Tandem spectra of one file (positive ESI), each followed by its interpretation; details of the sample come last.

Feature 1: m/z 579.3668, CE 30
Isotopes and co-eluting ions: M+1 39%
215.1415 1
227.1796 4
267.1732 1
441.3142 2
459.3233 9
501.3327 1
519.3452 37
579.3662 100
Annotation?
Ion C34H52NaO6+, likely [M+Na]+ of C34H52O6; structure open. Estimated probability 0.99. Retention time: 116 s.
Peak formulas, by exact mass: 227.1796 C17H23+; 441.3142 C30H42NaO+; 459.3233 C30H44NaO2+; 519.3452 C32H48NaO4+; 579.3662 C34H52NaO6+ (precursor)
Possible structures for C34H52O6 [M+Na]+ (probability): CC(=O)OC1C=C2C(CCC(OC(C)=O)C2(C)C)C2(C=O)CCC3(C)C(C(C)CC=CC(C)(C)O)CCC3(C)C12 (22%); other (78%)

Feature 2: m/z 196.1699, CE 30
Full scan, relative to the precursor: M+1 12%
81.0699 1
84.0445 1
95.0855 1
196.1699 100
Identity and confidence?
Ion formula C12H22NO+; adduct and structure open. Estimated probability 1.00. Retention time: 116 s.
Peak formulas, by exact mass: 81.0699 C6H9+; 84.0445 C4H6NO+; 95.0855 C7H11+; 196.1699 C12H22NO+ (precursor)

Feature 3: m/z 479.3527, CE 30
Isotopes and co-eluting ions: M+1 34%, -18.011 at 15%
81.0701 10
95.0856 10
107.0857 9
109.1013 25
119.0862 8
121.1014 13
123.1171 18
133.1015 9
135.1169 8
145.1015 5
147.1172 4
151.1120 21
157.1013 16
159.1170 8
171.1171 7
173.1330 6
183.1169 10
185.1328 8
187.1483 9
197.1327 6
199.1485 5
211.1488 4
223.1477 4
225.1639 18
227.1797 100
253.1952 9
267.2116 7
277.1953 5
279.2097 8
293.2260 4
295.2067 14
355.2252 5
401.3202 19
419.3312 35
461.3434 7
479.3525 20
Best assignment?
Ion formula C32H47O3+; adduct and structure open. Estimated probability 0.99. Retention time: 116 s.
Peak formulas, by exact mass: 81.0701 C6H9+; 95.0856 C7H11+; 107.0857 C8H11+; 109.1013 C8H13+; 119.0862 C9H11+; 123.1171 C9H15+; 133.1015 C10H13+; 135.1169 C10H15+; 145.1015 C11H13+; 147.1172 C11H15+; 151.1120 C10H15O+; 157.1013 C12H13+; 159.1170 C12H15+; 171.1171 C13H15+; 173.1330 C13H17+; 183.1169 C14H15+; 185.1328 C14H17+; 187.1483 C14H19+; 197.1327 C15H17+; 199.1485 C15H19+; 211.1488 C16H19+; 223.1477 C17H19+; 225.1639 C17H21+; 227.1797 C17H23+; 253.1952 C19H25+; 267.2116 C20H27+; 277.1953 C21H25+; 293.2260 C22H29+; 295.2067 C21H27O+; 401.3202 C30H41+; 419.3312 C30H43O+; 479.3525 C32H47O3+ (precursor)

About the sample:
Species: Arabidopsis thaliana
MS platform: Thermo Q Exactive HF hybrid Orbitrap
Method: lipidomics, CSH C18, positive mode
Material: plant tissue
Data set: Arabidopsis Nit1 knockout metabolomics
Accession: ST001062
